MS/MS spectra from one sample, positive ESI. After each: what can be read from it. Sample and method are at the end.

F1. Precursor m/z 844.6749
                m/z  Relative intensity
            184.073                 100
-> Ion C48H95NO8P+, likely [M+H]+ of C48H94NO8P; structure open. Likely class: Glycerophospholipids. Observed at 3788 s.
Peak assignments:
  m/z 184.073 C5H15NO4P+

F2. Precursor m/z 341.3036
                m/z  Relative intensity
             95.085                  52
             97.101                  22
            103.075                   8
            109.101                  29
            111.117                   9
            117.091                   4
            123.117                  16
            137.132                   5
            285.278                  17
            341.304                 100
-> The ion is C21H41O3+. Likely class: Glycerolipids. Observed at 3797 s.
Peak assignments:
  m/z 341.304 C21H41O3+ (precursor)
  m/z 285.278 C18H37O2+
  m/z 137.132 C10H17+
  m/z 123.117 C9H15+
  m/z 117.091 C6H13O2+
  m/z 111.117 C8H15+
  m/z 109.101 C8H13+
  m/z 103.075 C5H11O2+
  m/z 97.101 C7H13+
  m/z 95.085 C7H11+

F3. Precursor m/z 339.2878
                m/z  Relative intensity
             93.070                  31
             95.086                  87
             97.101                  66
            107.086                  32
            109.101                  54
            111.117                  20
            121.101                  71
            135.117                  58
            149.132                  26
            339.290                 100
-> The ion is C21H39O3+. Observed at 3814 s.
Peak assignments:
  m/z 339.290 C21H39O3+ (precursor)
  m/z 149.132 C11H17+
  m/z 135.117 C10H15+
  m/z 121.101 C9H13+
  m/z 111.117 C8H15+
  m/z 109.101 C8H13+
  m/z 107.086 C8H11+
  m/z 97.101 C7H13+
  m/z 95.086 C7H11+
  m/z 93.070 C7H9+

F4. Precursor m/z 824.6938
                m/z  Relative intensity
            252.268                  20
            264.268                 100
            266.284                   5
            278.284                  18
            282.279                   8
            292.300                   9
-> hexosylceramide; HexCer 18:1;O2/25:1; C49H93NO8; [M+H]+. Observed at 3818 s.
Peak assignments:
  m/z 292.300 C20H38N+
  m/z 282.279 C18H36NO+
  m/z 278.284 C19H36N+
  m/z 266.284 C18H36N+
  m/z 264.268 C18H34N+
  m/z 252.268 C17H34N+

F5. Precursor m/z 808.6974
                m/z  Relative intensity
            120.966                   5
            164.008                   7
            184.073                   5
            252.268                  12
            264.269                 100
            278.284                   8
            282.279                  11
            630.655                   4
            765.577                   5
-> Ion C49H94NO7+, likely [M+H-H2O]+ of C49H95NO8; structure open. Observed at 3855 s.
Peak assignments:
  m/z 630.655 C43H84NO+
  m/z 282.279 C18H36NO+
  m/z 278.284 C19H36N+
  m/z 264.269 C18H34N+
  m/z 252.268 C17H34N+

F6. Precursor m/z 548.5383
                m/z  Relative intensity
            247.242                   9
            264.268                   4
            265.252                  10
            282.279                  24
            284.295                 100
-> The ion is C36H70NO2+. Likely class: Fatty Acyls. Observed at 3866 s.
Peak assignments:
  m/z 284.295 C18H38NO+
  m/z 282.279 C18H36NO+
  m/z 265.252 C18H33O+
  m/z 264.268 C18H34N+
  m/z 247.242 C18H31+

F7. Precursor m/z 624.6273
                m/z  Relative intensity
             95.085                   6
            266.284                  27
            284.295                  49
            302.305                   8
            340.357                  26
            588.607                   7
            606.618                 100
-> Ion C40H82NO3+, likely [M+H]+ of C40H81NO3; structure open. Likely class: Sphingolipids. Observed at 3868 s.
Peak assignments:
  m/z 606.618 C40H80NO2+
  m/z 588.607 C40H78NO+
  m/z 340.357 C22H46NO+
  m/z 302.305 C18H40NO2+
  m/z 284.295 C18H38NO+
  m/z 266.284 C18H36N+
  m/z 95.085 C7H11+

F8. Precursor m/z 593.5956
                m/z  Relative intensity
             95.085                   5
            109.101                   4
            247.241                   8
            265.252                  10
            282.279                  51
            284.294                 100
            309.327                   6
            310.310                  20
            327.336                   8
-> Ion C38H77N2O2+, likely [M+H]+ of C38H76N2O2; structure open. Likely class: Fatty Acyls. Observed at 3870 s.
Structure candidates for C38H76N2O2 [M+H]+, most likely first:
  N-[1-(octadecanoylamino)ethyl]octadecanamide, CCCCCCCCCCCCCCCCCC(=O)NC(C)NC(=O)CCCCCCCCCCCCCCCCC (38%)
  not listed (62%)
Peak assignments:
  m/z 327.336 C20H43N2O+
  m/z 310.310 C20H40NO+
  m/z 309.327 C20H41N2+
  m/z 284.294 C18H38NO+
  m/z 282.279 C18H36NO+
  m/z 265.252 C18H33O+
  m/z 247.241 C18H31+
  m/z 109.101 C8H13+
  m/z 95.085 C7H11+

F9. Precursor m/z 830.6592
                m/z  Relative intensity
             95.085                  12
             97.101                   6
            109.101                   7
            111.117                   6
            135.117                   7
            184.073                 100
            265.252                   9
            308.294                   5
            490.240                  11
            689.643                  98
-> The ion is C47H93NO8P+. Observed at 3912 s.
Peak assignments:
  m/z 689.643 C45H85O4+
  m/z 308.294 C20H38NO+
  m/z 265.252 C18H33O+
  m/z 184.073 C5H15NO4P+
  m/z 135.117 C10H15+
  m/z 111.117 C8H15+
  m/z 109.101 C8H13+
  m/z 97.101 C7H13+
  m/z 95.085 C7H11+

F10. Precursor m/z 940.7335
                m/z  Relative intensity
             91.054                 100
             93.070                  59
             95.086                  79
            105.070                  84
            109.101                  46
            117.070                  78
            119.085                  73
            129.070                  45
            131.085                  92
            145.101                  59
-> Ion C61H98NO6+, likely [M+NH4]+ of C61H94O6; structure open. Observed at 4080 s.
Peak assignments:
  m/z 145.101 C11H13+
  m/z 131.085 C10H11+
  m/z 129.070 C10H9+
  m/z 119.085 C9H11+
  m/z 117.070 C9H9+
  m/z 109.101 C8H13+
  m/z 105.070 C8H9+
  m/z 95.086 C7H11+
  m/z 93.070 C7H9+
  m/z 91.054 C7H7+

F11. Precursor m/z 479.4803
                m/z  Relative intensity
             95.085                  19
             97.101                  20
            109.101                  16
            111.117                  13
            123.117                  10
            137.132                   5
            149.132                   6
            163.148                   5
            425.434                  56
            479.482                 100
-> Tentative composition C32H63O2+. Observed at 4110 s.
Peak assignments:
  m/z 479.482 C32H63O2+ (precursor)
  m/z 425.434 C28H57O2+
  m/z 163.148 C12H19+
  m/z 149.132 C11H17+
  m/z 137.132 C10H17+
  m/z 123.117 C9H15+
  m/z 111.117 C8H15+
  m/z 109.101 C8H13+
  m/z 97.101 C7H13+
  m/z 95.085 C7H11+

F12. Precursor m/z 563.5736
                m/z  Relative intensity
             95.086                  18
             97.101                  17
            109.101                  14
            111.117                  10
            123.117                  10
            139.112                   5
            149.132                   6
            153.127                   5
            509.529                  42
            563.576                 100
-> Tentative composition C38H75O2+. Another ion of the same compound would help confirm this. Observed at 4134 s.
Peak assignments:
  m/z 563.576 C38H75O2+ (precursor)
  m/z 509.529 C34H69O2+
  m/z 153.127 C10H17O+
  m/z 149.132 C11H17+
  m/z 139.112 C9H15O+
  m/z 123.117 C9H15+
  m/z 111.117 C8H15+
  m/z 109.101 C8H13+
  m/z 97.101 C7H13+
  m/z 95.086 C7H11+

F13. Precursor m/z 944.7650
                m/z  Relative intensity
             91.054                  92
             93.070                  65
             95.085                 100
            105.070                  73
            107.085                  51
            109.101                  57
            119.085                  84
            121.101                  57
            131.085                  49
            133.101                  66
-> Ion C61H102NO6+, likely [M+NH4]+ of C61H98O6; structure open. Likely class: Glycerolipids. Observed at 4136 s.
Peak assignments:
  m/z 133.101 C10H13+
  m/z 131.085 C10H11+
  m/z 121.101 C9H13+
  m/z 119.085 C9H11+
  m/z 109.101 C8H13+
  m/z 107.085 C8H11+
  m/z 105.070 C8H9+
  m/z 95.085 C7H11+
  m/z 93.070 C7H9+
  m/z 91.054 C7H7+

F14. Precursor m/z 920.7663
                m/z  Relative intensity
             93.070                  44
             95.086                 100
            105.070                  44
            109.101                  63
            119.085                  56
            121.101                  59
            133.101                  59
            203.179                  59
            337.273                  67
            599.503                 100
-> Level 3: TG 56:8 | C59H98O6 | [M+NH4]+. Observed at 4154 s.
Peak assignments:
  m/z 599.503 C39H67O4+
  m/z 337.273 C21H37O3+
  m/z 203.179 C15H23+
  m/z 133.101 C10H13+
  m/z 121.101 C9H13+
  m/z 119.085 C9H11+
  m/z 109.101 C8H13+
  m/z 105.070 C8H9+
  m/z 95.086 C7H11+
  m/z 93.070 C7H9+

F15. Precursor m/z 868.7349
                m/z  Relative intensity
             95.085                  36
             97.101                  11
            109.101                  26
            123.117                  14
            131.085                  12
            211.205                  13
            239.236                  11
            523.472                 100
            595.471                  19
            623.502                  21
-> Level 3: TG 52:6 | C55H94O6 | [M+NH4]+. Observed at 4161 s.
Peak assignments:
  m/z 623.502 C41H67O4+
  m/z 595.471 C39H63O4+
  m/z 523.472 C33H63O4+
  m/z 239.236 C16H31O+
  m/z 211.205 C14H27O+
  m/z 131.085 C10H11+
  m/z 123.117 C9H15+
  m/z 109.101 C8H13+
  m/z 97.101 C7H13+
  m/z 95.085 C7H11+

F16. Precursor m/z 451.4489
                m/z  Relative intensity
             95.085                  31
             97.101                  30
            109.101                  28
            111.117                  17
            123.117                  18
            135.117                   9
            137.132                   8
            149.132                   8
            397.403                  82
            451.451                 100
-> The ion is best explained as C30H59O2+. Observed at 4167 s.
Peak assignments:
  m/z 451.451 C30H59O2+ (precursor)
  m/z 397.403 C26H53O2+
  m/z 149.132 C11H17+
  m/z 137.132 C10H17+
  m/z 135.117 C10H15+
  m/z 123.117 C9H15+
  m/z 111.117 C8H15+
  m/z 109.101 C8H13+
  m/z 97.101 C7H13+
  m/z 95.085 C7H11+

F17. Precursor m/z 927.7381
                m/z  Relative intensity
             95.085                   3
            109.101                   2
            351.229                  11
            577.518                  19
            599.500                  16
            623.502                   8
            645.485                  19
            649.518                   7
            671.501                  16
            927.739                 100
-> Tentative composition C59H100NaO6+. Observed at 4220 s.
Peak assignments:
  m/z 927.739 C59H100NaO6+ (precursor)
  m/z 671.501 C43H68NaO4+
  m/z 351.229 C22H32NaO2+
  m/z 109.101 C8H13+
  m/z 95.085 C7H11+

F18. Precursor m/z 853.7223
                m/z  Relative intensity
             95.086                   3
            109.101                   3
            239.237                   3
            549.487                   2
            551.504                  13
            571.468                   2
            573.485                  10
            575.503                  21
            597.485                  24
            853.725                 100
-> Ion C53H98NaO6+, likely [M+Na]+ of C53H98O6; structure open. Likely class: Glycerolipids. Observed at 4248 s.
Peak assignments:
  m/z 853.725 C53H98NaO6+ (precursor)
  m/z 597.485 C37H66NaO4+
  m/z 571.468 C35H64NaO4+
  m/z 551.504 C35H67O4+
  m/z 549.487 C35H65O4+
  m/z 239.237 C16H31O+
  m/z 109.101 C8H13+
  m/z 95.086 C7H11+

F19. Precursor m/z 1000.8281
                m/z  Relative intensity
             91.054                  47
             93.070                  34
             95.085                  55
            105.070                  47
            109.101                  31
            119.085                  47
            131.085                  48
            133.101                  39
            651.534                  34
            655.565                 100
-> Lipid: TG 62:10 (C65H106O6, [M+NH4]+). Observed at 4250 s.
Peak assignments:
  m/z 655.565 C43H75O4+
  m/z 651.534 C43H71O4+
  m/z 133.101 C10H13+
  m/z 131.085 C10H11+
  m/z 119.085 C9H11+
  m/z 109.101 C8H13+
  m/z 105.070 C8H9+
  m/z 95.085 C7H11+
  m/z 93.070 C7H9+
  m/z 91.054 C7H7+

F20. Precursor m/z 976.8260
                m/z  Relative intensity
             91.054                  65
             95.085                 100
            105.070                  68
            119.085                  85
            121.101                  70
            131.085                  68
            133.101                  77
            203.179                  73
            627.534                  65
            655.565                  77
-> triacylglycerol; TG 60:8; C63H106O6; [M+NH4]+. Observed at 4260 s.
Peak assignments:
  m/z 655.565 C43H75O4+
  m/z 627.534 C41H71O4+
  m/z 203.179 C15H23+
  m/z 133.101 C10H13+
  m/z 131.085 C10H11+
  m/z 121.101 C9H13+
  m/z 119.085 C9H11+
  m/z 105.070 C8H9+
  m/z 95.085 C7H11+
  m/z 91.054 C7H7+

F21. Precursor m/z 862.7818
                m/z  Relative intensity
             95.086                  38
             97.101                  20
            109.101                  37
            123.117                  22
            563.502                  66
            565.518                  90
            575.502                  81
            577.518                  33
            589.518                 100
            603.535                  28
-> Lipid: TG 51:2 (C54H100O6, [M+NH4]+). Observed at 4272 s.
Peak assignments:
  m/z 603.535 C39H71O4+
  m/z 589.518 C38H69O4+
  m/z 577.518 C37H69O4+
  m/z 575.502 C37H67O4+
  m/z 565.518 C36H69O4+
  m/z 563.502 C36H67O4+
  m/z 123.117 C9H15+
  m/z 109.101 C8H13+
  m/z 97.101 C7H13+
  m/z 95.086 C7H11+

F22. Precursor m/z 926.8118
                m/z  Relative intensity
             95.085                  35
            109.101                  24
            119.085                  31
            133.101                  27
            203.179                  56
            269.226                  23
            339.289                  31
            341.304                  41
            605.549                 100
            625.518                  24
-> Lipid: TG 56:5 (C59H104O6, [M+NH4]+). Only the total of carbons and double bonds is known. Observed at 4292 s.
Peak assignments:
  m/z 625.518 C41H69O4+
  m/z 605.549 C39H73O4+
  m/z 341.304 C21H41O3+
  m/z 339.289 C21H39O3+
  m/z 269.226 C20H29+
  m/z 203.179 C15H23+
  m/z 133.101 C10H13+
  m/z 119.085 C9H11+
  m/z 109.101 C8H13+
  m/z 95.085 C7H11+

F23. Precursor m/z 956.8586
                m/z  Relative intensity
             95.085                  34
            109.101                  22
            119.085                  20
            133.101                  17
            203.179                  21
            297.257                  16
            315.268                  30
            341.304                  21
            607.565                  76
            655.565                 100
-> Level 3: TG 58:4 | C61H110O6 | [M+NH4]+. Observed at 4355 s.
Peak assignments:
  m/z 655.565 C43H75O4+
  m/z 607.565 C39H75O4+
  m/z 341.304 C21H41O3+
  m/z 315.268 C22H35O+
  m/z 297.257 C22H33+
  m/z 203.179 C15H23+
  m/z 133.101 C10H13+
  m/z 119.085 C9H11+
  m/z 109.101 C8H13+
  m/z 95.085 C7H11+

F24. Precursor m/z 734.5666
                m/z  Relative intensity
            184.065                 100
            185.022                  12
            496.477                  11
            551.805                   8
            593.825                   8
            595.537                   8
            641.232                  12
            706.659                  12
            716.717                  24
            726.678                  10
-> The ion is C40H81NO8P+. Likely class: Glycerophospholipids. Observed at 4385 s.

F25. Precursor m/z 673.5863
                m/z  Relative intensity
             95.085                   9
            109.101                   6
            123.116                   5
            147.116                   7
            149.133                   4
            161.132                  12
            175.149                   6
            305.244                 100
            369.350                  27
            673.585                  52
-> Ion C45H78NaO2+, likely [M+Na]+ of C45H78O2; structure open. Likely class: Steroids and steroid derivatives. Observed at 4424 s.
Peak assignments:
  m/z 673.585 C45H78NaO2+ (precursor)
  m/z 305.244 C18H34NaO2+
  m/z 175.149 C13H19+
  m/z 161.132 C12H17+
  m/z 149.133 C11H17+
  m/z 147.116 C11H15+
  m/z 123.116 C9H15+
  m/z 109.101 C8H13+
  m/z 95.085 C7H11+

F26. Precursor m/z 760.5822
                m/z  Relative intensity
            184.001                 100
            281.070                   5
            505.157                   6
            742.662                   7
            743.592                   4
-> The ion is C42H83NO8P+. Observed at 5222 s.
Peak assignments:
  m/z 184.001 C3H7NO6P+

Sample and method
Species: Mus musculus
MS platform: LTQ Orbitrap Velos
Sample metadata: time: 6 days; material: brain cortex; extract: MPLEx chloroform/methanol, lipid phase; treatment: wild-type West Nile virus; strain: C57BL/6J; method: LC-MS/MS lipidomics, positive mode, C18 150 mm
Data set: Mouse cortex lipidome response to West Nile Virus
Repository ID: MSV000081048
